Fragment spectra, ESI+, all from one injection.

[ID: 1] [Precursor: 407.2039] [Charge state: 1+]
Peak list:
• 327.250 : 100 C17H36NaO4+ loss of SO3
• 407.200 : 23
• 328.251 : 14
• 329.260 : 4
• 105.069 : 2
• 247.141 : 2
• 129.051 : 2
• 308.176 : 2
• 95.085 : 2
• 313.214 : 2
• 261.142 : 2
-> Ion C17H36NaO7S+, likely [M+Na]+ of C17H36O7S; structure open. Class: Organic sulfuric acids and derivatives. (p = 0.91). RT = 334 s.
Possible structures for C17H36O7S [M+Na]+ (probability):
2-[2-(2-undecoxyethoxy)ethoxy]ethyl hydrogen sulfate, CCCCCCCCCCCOCCOCCOCCOS(=O)(=O)O 0.46
none of these 0.54

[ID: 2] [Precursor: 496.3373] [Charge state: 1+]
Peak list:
• 496.340 : 100 C24H51NO7P+ precursor
• 184.074 : 92 C5H15NO4P+
• 104.107 : 34 C5H14NO+
• 185.075 : 6
• 258.115 : 6
• 313.274 : 5 C19H37O3+ loss of C5H14NO4P
• 105.110 : 3
• 494.304 : 3
• 247.173 : 3
• 479.339 : 3
• 478.334 : 3
• 469.298 : 2
• 183.997 : 2
• 223.088 : 2
-> [M+H]+ of LPC 16:0, C24H50NO7P (rule-based lipid annotation). RT = 351 s

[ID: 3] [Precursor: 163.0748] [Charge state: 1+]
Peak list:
• 163.076 : 100 C10H11O2+ precursor
• 105.034 : 22 C7H5O+ loss of C3H6O
• 106.035 : 3
-> The ion is C10H11O2+. Possibly formed in the source. (p = 1.00). RT = 358 s

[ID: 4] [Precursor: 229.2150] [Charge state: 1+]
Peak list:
• 229.215 : 100 C14H29O2+ precursor
• 103.075 : 11 C5H11O2+ loss of C9H18
• 117.091 : 7 C6H13O2+ loss of C8H16
• 149.134 : 3
• 131.106 : 3 C7H15O2+ loss of C7H14
• 99.119 : 3
• 202.193 : 3
• 97.104 : 3
• 123.123 : 1
• 159.139 : 1 C9H19O2+ loss of C5H10
-> Ion C14H29O2+, likely [M+H]+ of C14H28O2; structure open. (p = 0.93). RT = 418 s.
Possible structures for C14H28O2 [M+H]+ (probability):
Methyl tridecanoate, CCCCCCCCCCCCC(=O)OC 0.45
Ethyl dodecanoate, CCCCCCCCCCCC(=O)OCC 0.14
Dodecyl acetate, CCCCCCCCCCCCOC(C)=O 0.09
none of these 0.32

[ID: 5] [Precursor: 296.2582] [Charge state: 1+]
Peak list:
• 237.221 : 100 C16H29O+ loss of C2H5NO
• 255.232 : 68 C16H31O2+ loss of C2H3N
• 219.213 : 60
• 163.147 : 33 C12H19+ loss of C6H15NO2
• 256.239 : 28
• 149.135 : 27
• 199.164 : 22
• 167.145 : 21
• 238.221 : 19
• 135.119 : 19
• 125.095 : 14 C8H13O+ loss of C10H21NO
• 185.155 : 14 C11H21O2+ loss of C7H13N
• 153.126 : 13 C10H17O+ loss of C8H17NO
• 220.216 : 12
• 107.083 : 12
• 95.089 : 12
• 177.157 : 11
• 97.100 : 10 C7H13+ loss of C11H21NO2
• 111.117 : 9 C8H15+ loss of C10H19NO2
• 129.092 : 9 C7H13O2+ loss of C11H21N
• 123.117 : 9 C9H15+ loss of C9H19NO2
• 150.146 : 9
-> The ion is C18H34NO2+. This ion alone may not settle the call. (p = 0.92). RT = 432 s

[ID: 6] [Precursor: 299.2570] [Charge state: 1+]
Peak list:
• 237.219 : 100 C16H29O+ loss of C2H6O2
• 219.211 : 43 C16H27+ loss of C2H8O3
• 283.262 : 37
• 220.220 : 25
• 271.228 : 16 C16H31O3+ loss of C2H4
• 281.240 : 16
• 137.134 : 14
• 167.137 : 13
• 188.131 : 11
• 163.148 : 11 C12H19+ loss of C6H16O3
• 109.101 : 11 C8H13+ loss of C10H22O3
• 297.274 : 10
• 238.222 : 10
• 97.101 : 10 C7H13+
• 267.234 : 9
• 85.099 : 9
• 221.232 : 9
• 135.112 : 8
• 297.246 : 8
• 261.219 : 8
• 265.251 : 8
• 150.130 : 8
-> The ion is C18H35O3+. (p = 0.97). RT = 438 s.
Possible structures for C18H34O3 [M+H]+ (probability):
18,18-dimethyl-1,4-dioxacyclooctadecan-5-one, CC1(C)CCCCCCCCCCCCC(=O)OCCO1 0.07
FA 18:1+1O, CCCCCCCCC1OC1CCCCCCCC(=O)O 0.04
none of these 0.89

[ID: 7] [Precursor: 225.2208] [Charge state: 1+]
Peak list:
• 95.087 : 100 C7H11+ loss of C8H18O
• 109.101 : 97 C8H13+ loss of C7H16O
• 225.222 : 54 C15H29O+ precursor
• 85.102 : 45 C6H13+ loss of C9H16O
• 151.147 : 40 C11H19+ loss of C4H10O
• 123.119 : 24
• 137.132 : 22 C10H17+ loss of C5H12O
• 86.104 : 20
• 125.133 : 19 C9H17+ loss of C6H12O
• 110.107 : 19
• 81.068 : 17
• 83.089 : 17
• 189.165 : 17
• 179.135 : 16
• 111.112 : 13
• 96.096 : 11
• 97.102 : 11 C7H13+ loss of C8H16O
• 149.095 : 9
• 201.970 : 9
-> The ion is C15H29O+. (p = 1.00). RT = 440 s

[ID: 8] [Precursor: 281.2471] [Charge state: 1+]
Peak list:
• 263.236 : 100 C18H31O+ loss of H2O
• 245.228 : 38 C18H29+ loss of 2 H2O
• 97.102 : 35 C7H13+ loss of C11H20O2
• 281.246 : 30 C18H33O2+ precursor
• 111.116 : 29 C8H15+ loss of C10H18O2
• 264.242 : 17
• 109.102 : 15 C8H13+ loss of C10H20O2
• 139.147 : 15 C10H19+ loss of C8H14O2
• 193.161 : 14
• 199.173 : 13
• 165.128 : 11 C11H17O+ loss of C7H16O
• 179.141 : 11
• 157.124 : 11
• 153.161 : 10
• 175.146 : 10
• 151.108 : 10
• 189.164 : 10
• 185.149 : 9
• 112.124 : 9
• 119.088 : 9
• 197.149 : 9
• 183.139 : 9
-> The ion is C18H33O2+. Class: Fatty Acyls. (p = 1.00). RT = 441 s

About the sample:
Source: Homo sapiens
Mass spectrometer: maXis
Preparation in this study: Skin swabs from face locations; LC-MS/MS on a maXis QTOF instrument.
Sample: treatment: Colgate facial cleanser; time: day 1, 24 hours after first use; material: facial skin swab
Data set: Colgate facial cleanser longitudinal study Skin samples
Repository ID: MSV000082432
